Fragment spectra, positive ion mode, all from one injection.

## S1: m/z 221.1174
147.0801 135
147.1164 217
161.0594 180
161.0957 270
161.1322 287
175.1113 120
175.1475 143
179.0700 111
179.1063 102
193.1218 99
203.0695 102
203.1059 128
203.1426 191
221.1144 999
Unassigned. Observed at 15.2 min.

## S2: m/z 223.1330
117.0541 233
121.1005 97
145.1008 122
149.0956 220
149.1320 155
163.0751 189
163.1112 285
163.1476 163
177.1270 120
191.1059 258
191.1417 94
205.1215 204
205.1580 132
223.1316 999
The ion is C13H19O3+. Observed at 15.1 min.
Peak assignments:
  223.1316 precursor
  205.1215 C13H17O2+ loss of H2O
  191.1059 C12H15O2+ loss of CH4O
  177.1270 C12H17O+ loss of CH2O2
  163.1112 C11H15O+ loss of C2H4O2
  163.0751 C10H11O2+ loss of C3H8O
  149.1320 C11H17+ loss of C2H2O3
  149.0956 C10H13O+ loss of C3H6O2
  145.1008 C11H13+ loss of C2H6O3
  121.1005 C9H13+ loss of C4H6O3
  117.0541 C5H9O3+ loss of C8H10

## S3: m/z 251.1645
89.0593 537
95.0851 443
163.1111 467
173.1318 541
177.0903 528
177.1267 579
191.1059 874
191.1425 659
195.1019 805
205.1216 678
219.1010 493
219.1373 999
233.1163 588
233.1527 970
No confident match or formula. Observed at 15.2 min.

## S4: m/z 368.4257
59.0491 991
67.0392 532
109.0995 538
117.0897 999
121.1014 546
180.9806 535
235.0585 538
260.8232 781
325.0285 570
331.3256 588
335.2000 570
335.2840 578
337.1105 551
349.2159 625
No confident match or formula. Observed at 12.4 min.

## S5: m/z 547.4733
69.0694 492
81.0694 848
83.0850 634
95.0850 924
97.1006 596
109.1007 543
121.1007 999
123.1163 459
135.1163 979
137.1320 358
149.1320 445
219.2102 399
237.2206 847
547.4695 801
Ion C35H63O4+, likely [M+H-H2O]+ of C35H64O5; structure open. Class: Glycerolipids. Observed at 14.0 min.
Peak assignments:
  547.4695 precursor
  237.2206 C16H29O+
  219.2102 C16H27+
  149.1320 C11H17+
  137.1320 C10H17+
  135.1163 C10H15+
  123.1163 C9H15+
  121.1007 C9H13+
  109.1007 C8H13+
  97.1006 C7H13+
  95.0850 C7H11+
  83.0850 C6H11+
  81.0694 C6H9+
  69.0694 C5H9+

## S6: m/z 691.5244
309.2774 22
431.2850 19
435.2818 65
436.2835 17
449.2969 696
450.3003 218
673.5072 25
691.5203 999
Ion C38H72N2NaO7+, likely [M+Na]+ of C38H72N2O7; structure open. Observed at 13.5 min.
Peak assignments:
  691.5203 precursor
  449.2969 C23H42N2NaO5+
  435.2818 C22H40N2NaO5+
Chance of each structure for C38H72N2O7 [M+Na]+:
  CC(C)CCCCCCCCCCCC(=O)OC(CCCCCCCCCCCC(C)C)CC(=O)NCCC(=O)NC(CO)C(=O)O: 0.10
  COC(=O)C(CO)NC(=O)CNC(=O)CC(CCCCCCCCCCCC(C)C)OC(=O)CCCCCCCCCCCC(C)C (in silico): 0.10
  CC(C)CCCCCCCCCCCC(=O)OC(CCCCCCCCCCCC(C)C)CC(=O)NCC(=O)NC(C(=O)O)C(C)O: 0.04
  CC(C)CCCCCCCCCCCCC(CC(=O)NCC(=O)NC(CO)C(=O)O)OC(=O)CCCCCCCCCCCC(C)C (in silico): 0.03
  other: 0.73

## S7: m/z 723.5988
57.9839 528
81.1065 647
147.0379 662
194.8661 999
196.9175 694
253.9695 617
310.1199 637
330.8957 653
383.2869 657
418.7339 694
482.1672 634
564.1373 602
No confident match or formula. Observed at 11.5 min.

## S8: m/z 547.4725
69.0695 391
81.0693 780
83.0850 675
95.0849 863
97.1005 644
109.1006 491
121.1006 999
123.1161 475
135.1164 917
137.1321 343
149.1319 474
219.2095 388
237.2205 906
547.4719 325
The ion is C35H63O4+. Class: Glycerolipids. Observed at 11.5 min.
Peak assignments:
  547.4719 precursor
  237.2205 C16H29O+
  219.2095 C16H27+
  149.1319 C11H17+
  137.1321 C10H17+
  135.1164 C10H15+
  123.1161 C9H15+
  121.1006 C9H13+
  109.1006 C8H13+
  97.1005 C7H13+
  95.0849 C7H11+
  83.0850 C6H11+
  81.0693 C6H9+
  69.0695 C5H9+

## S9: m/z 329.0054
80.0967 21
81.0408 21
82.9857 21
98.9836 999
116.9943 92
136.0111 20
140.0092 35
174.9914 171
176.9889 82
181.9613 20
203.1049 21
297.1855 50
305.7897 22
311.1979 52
No confident match or formula. Observed at 14.7 min.

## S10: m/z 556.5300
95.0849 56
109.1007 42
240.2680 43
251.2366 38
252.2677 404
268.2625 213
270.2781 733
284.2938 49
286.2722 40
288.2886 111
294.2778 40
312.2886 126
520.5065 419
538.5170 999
Ion C34H70NO4+, likely [M+H]+ of C34H69NO4; structure open. Class: Sphingolipids. Observed at 13.0 min.
Peak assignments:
  538.5170 C34H68NO3+ loss of H2O
  520.5065 C34H66NO2+ loss of 2 H2O
  312.2886 C19H38NO2+
  288.2886 C17H38NO2+
  284.2938 C18H38NO+
  270.2781 C17H36NO+
  268.2625 C17H34NO+
  252.2677 C17H34N+
  240.2680 C16H34N+
  109.1007 C8H13+
  95.0849 C7H11+

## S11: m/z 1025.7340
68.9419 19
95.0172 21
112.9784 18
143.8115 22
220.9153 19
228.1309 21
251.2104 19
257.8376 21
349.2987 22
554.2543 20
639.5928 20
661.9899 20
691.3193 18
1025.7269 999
No confident match or formula. Observed at 11.3 min.

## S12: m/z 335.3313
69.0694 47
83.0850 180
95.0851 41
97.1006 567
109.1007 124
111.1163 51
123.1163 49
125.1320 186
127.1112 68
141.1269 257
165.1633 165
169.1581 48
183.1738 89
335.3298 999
The ion is C23H43O+. Observed at 11.7 min.
Peak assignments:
  335.3298 precursor
  183.1738 C12H23O+ loss of C11H20
  169.1581 C11H21O+ loss of C12H22
  165.1633 C12H21+ loss of C11H22O
  141.1269 C9H17O+ loss of C14H26
  127.1112 C8H15O+
  125.1320 C9H17+
  123.1163 C9H15+
  111.1163 C8H15+
  109.1007 C8H13+
  97.1006 C7H13+
  95.0851 C7H11+
  83.0850 C6H11+
  69.0694 C5H9+

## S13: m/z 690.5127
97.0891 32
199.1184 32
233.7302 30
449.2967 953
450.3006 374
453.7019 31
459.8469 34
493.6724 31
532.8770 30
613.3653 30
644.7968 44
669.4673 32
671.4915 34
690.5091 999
Unassigned. Observed at 12.7 min.

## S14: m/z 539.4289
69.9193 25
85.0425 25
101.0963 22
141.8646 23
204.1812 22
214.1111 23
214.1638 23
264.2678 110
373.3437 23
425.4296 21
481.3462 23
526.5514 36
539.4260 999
Unassigned. Observed at 12.4 min.

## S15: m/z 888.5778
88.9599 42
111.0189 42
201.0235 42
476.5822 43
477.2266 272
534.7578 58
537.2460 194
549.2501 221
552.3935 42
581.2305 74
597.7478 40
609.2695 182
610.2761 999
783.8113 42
No confident match or formula. Observed at 11.3 min.

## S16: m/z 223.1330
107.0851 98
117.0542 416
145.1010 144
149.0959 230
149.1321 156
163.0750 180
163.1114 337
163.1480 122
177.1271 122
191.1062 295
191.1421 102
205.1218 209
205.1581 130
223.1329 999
The ion is C13H19O3+. Observed at 14.5 min.
Peak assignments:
  223.1329 precursor
  205.1218 C13H17O2+ loss of H2O
  191.1062 C12H15O2+ loss of CH4O
  177.1271 C12H17O+ loss of CH2O2
  163.1114 C11H15O+ loss of C2H4O2
  163.0750 C10H11O2+ loss of C3H8O
  149.1321 C11H17+ loss of C2H2O3
  149.0959 C10H13O+ loss of C3H6O2
  145.1010 C11H13+ loss of C2H6O3
  117.0542 C5H9O3+ loss of C8H10
  107.0851 C8H11+ loss of C5H8O3

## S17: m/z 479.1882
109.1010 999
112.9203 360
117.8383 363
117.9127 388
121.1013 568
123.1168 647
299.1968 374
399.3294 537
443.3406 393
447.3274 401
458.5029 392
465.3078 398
No confident match or formula. Observed at 11.6 min.

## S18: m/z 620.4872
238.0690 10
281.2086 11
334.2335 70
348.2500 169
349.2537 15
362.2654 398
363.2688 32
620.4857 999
Unassigned. Observed at 12.8 min.

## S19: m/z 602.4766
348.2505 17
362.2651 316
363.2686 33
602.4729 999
Ion C35H65NNaO5+, likely [M+Na]+ of C35H65NO5; structure open. Class: Carboxylic acids and derivatives. Observed at 13.6 min.
Peak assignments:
  602.4729 precursor
  362.2651 C20H37NNaO3+
Chance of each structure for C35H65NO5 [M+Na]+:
  COC(=O)CNC(=O)CC(CCCCCCCCCCCC(C)C)OC(=O)CCC=CCCCCCCCC(C)C: 0.13
  2-[9-[(Z)-pentadec-9-enoyl]oxyoctadecanoylamino]acetic acid, CCCCCC=CCCCCCCCC(=O)OC(CCCCCCCCC)CCCCCCCC(=O)NCC(=O)O: 0.12
  CC(C)CCCCCCCC=CCCC(=O)OC(CCCCCCCCCCCCC(C)C)CC(=O)NCC(=O)O (in silico): 0.07
  other: 0.68

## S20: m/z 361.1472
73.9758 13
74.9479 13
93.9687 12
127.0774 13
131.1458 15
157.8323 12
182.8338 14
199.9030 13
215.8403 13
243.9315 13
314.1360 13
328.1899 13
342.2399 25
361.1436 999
No annotation. Observed at 12.2 min.

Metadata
Source given for the study: environmental samples
MS platform: LTQ Orbitrap Elite
Study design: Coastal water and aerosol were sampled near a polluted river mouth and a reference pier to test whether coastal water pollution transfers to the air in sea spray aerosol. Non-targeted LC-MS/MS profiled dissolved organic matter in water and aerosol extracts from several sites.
Site: Tijuana River
Material: seawater or river water
Method: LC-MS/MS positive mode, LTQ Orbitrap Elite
Extract: PPL solid-phase extraction
Latitude and longitude as deposited: 32.55 N, 117.08 W
Setting: river water (Tijuana River)
Dataset: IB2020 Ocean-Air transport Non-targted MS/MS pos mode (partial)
